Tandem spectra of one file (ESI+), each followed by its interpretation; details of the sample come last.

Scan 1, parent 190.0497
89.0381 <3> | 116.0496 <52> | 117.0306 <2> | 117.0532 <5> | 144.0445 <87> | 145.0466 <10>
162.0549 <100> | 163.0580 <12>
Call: C10H7NO3, seen as [M+H]+. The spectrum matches Kynurenic acid, c1cccc2nc(C(=O)O)cc(O)c12 (MSI level 2). Eluted at 3.8 min.
Assigned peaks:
m/z 162.0549 C9H8NO2+ loss of CO
m/z 144.0445 C9H6NO+ loss of CH2O2
m/z 116.0496 C8H6N+ loss of C2H2O3
m/z 89.0381 C7H5+

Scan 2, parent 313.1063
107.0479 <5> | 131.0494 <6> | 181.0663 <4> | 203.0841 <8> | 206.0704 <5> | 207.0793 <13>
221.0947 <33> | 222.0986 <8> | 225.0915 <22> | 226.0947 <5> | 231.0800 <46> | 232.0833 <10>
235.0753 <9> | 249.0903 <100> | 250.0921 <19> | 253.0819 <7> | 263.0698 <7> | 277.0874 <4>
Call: C18H17O5+; most likely C18H16O5 as [M+H]+. No structure assigned. Estimated probability 0.97. Eluted at 4.9 min.
Assigned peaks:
m/z 277.0874 C18H13O3+ loss of 2 H2O
m/z 263.0698 C17H11O3+ loss of CH6O2
m/z 249.0903 C17H13O2+ loss of CH2O2 + H2O
m/z 235.0753 C16H11O2+ loss of C2H6O3
m/z 231.0800 C17H11O+ loss of CH6O4
m/z 225.0915 C15H13O2+ loss of C3H4O3
m/z 221.0947 C16H13O+ loss of C2H4O4
m/z 207.0793 C15H11O+
m/z 203.0841 C16H11+
m/z 181.0663 C13H9O+
m/z 131.0494 C9H7O+
m/z 107.0479 C7H7O+

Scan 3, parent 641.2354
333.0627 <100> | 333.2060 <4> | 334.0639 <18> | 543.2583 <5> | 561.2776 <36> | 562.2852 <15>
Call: No confident match or formula. Eluted at 5.2 min.

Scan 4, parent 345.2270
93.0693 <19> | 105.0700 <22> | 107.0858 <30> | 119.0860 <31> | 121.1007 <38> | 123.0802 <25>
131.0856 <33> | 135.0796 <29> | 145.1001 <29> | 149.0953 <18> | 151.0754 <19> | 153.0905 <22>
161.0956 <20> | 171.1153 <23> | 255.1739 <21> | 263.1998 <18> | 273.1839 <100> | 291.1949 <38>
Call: C18H33O6+; most likely C18H32O6 as [M+H]+. No structure assigned. Estimated probability 0.96. Eluted at 5.9 min.
Assigned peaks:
m/z 291.1949 C18H27O3+ loss of 3 H2O
m/z 273.1839 C18H25O2+ loss of H8O4
m/z 263.1998 C17H27O2+ loss of CH6O4
m/z 255.1739 C18H23O+ loss of H10O5
m/z 171.1153 C13H15+
m/z 161.0956 C11H13O+
m/z 153.0905 C9H13O2+
m/z 151.0754 C9H11O2+
m/z 149.0953 C10H13O+
m/z 145.1001 C11H13+
m/z 135.0796 C9H11O+
m/z 131.0856 C10H11+
m/z 123.0802 C8H11O+
m/z 121.1007 C9H13+
m/z 119.0860 C9H11+
m/z 107.0858 C8H11+
m/z 105.0700 C8H9+
m/z 93.0693 C7H9+

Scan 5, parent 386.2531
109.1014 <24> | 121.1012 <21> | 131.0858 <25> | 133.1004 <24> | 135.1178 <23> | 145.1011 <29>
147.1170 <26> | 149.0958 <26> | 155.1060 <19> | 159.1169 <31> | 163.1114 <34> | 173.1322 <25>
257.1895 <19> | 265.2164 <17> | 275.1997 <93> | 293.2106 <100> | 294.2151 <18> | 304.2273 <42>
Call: C20H36NO6+; most likely C20H35NO6 as [M+H]+. No structure assigned. Class: Carboxylic acids and derivatives. Estimated probability 0.95. Eluted at 6.2 min.
Assigned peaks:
m/z 304.2273 C19H30NO2+ loss of CH6O4
m/z 293.2106 C18H29O3+ loss of C2H7NO3
m/z 275.1997 C18H27O2+
m/z 265.2164 C17H29O2+
m/z 257.1895 C18H25O+
m/z 173.1322 C13H17+
m/z 163.1114 C11H15O+
m/z 159.1169 C12H15+
m/z 155.1060 C9H15O2+
m/z 149.0958 C10H13O+
m/z 147.1170 C11H15+
m/z 145.1011 C11H13+
m/z 135.1178 C10H15+
m/z 133.1004 C10H13+
m/z 131.0858 C10H11+
m/z 121.1012 C9H13+
m/z 109.1014 C8H13+

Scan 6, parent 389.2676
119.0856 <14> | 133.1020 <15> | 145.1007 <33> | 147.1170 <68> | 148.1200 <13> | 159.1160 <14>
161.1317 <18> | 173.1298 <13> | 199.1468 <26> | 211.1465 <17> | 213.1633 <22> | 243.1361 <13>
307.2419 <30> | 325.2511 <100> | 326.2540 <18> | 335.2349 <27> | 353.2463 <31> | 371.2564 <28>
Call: The ion is C24H37O4+. Class: Steroids and steroid derivatives. Estimated probability 1.00. Eluted at 7.2 min.
Assigned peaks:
m/z 371.2564 C24H35O3+ loss of H2O
m/z 353.2463 C24H33O2+ loss of 2 H2O
m/z 335.2349 C24H31O+ loss of 3 H2O
m/z 325.2511 C23H33O+ loss of CH2O2 + H2O
m/z 307.2419 C23H31+ loss of CH6O4
m/z 243.1361 C16H19O2+
m/z 213.1633 C16H21+
m/z 211.1465 C16H19+
m/z 199.1468 C15H19+
m/z 161.1317 C12H17+
m/z 159.1160 C12H15+
m/z 147.1170 C11H15+
m/z 145.1007 C11H13+
m/z 133.1020 C10H13+
m/z 119.0856 C9H11+

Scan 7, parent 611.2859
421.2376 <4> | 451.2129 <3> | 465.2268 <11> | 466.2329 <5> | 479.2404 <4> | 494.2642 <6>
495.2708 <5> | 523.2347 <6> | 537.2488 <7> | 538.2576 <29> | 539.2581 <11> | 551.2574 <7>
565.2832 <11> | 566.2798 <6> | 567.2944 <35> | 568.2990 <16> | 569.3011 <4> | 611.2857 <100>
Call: C35H39N4O6+; most likely C35H38N4O6 as [M+H]+. No structure assigned. Estimated probability 0.96. Eluted at 8.3 min.
Assigned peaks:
m/z 611.2857 C35H39N4O6+ precursor
m/z 567.2944 C34H39N4O4+ loss of CO2
m/z 565.2832 C34H37N4O4+ loss of CH2O2
m/z 551.2574 C34H35N2O5+ loss of CH4N2O
m/z 538.2576 C34H36NO5+ loss of CH3N3O
m/z 537.2488 C32H33N4O4+ loss of C3H6O2
m/z 523.2347 C31H31N4O4+ loss of C4H8O2

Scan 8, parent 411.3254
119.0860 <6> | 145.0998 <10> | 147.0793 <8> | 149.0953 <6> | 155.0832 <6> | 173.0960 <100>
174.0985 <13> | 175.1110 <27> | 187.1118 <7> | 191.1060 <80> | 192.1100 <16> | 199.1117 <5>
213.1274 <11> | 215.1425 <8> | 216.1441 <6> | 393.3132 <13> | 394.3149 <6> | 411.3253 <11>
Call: The ion is C28H43O2+. Class: Steroids and steroid derivatives. Estimated probability 1.00. Eluted at 10.5 min.
Assigned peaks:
m/z 411.3253 C28H43O2+ precursor
m/z 393.3132 C28H41O+ loss of H2O
m/z 215.1425 C15H19O+
m/z 213.1274 C15H17O+
m/z 199.1117 C14H15O+
m/z 191.1060 C12H15O2+
m/z 187.1118 C13H15O+
m/z 175.1110 C12H15O+
m/z 173.0960 C12H13O+
m/z 149.0953 C10H13O+
m/z 147.0793 C10H11O+
m/z 145.0998 C11H13+
m/z 119.0860 C9H11+

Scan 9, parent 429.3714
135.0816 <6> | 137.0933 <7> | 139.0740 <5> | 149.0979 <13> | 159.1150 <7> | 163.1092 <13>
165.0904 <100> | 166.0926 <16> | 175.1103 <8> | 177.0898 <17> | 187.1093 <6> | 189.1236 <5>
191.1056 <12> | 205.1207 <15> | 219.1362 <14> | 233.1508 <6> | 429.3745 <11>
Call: The ion is C29H49O2+. Estimated probability 0.98. Eluted at 12.3 min.
Assigned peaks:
m/z 429.3745 C29H49O2+ precursor
m/z 233.1508 C15H21O2+
m/z 219.1362 C14H19O2+
m/z 205.1207 C13H17O2+
m/z 191.1056 C12H15O2+
m/z 177.0898 C11H13O2+
m/z 175.1103 C12H15O+
m/z 165.0904 C10H13O2+
m/z 159.1150 C12H15+
m/z 149.0979 C10H13O+
m/z 139.0740 C8H11O2+
m/z 135.0816 C9H11O+
Ranked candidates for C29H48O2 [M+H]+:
Cc1c(C)c2c(c(C)c1O)CCC(C)(C=CCC(C)CCCC(C)CCCC(C)C)O2 (26%)
other (74%)

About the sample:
Study organism: Homo sapiens
Mass spectrometer: maXis
Project: Mattress Dust
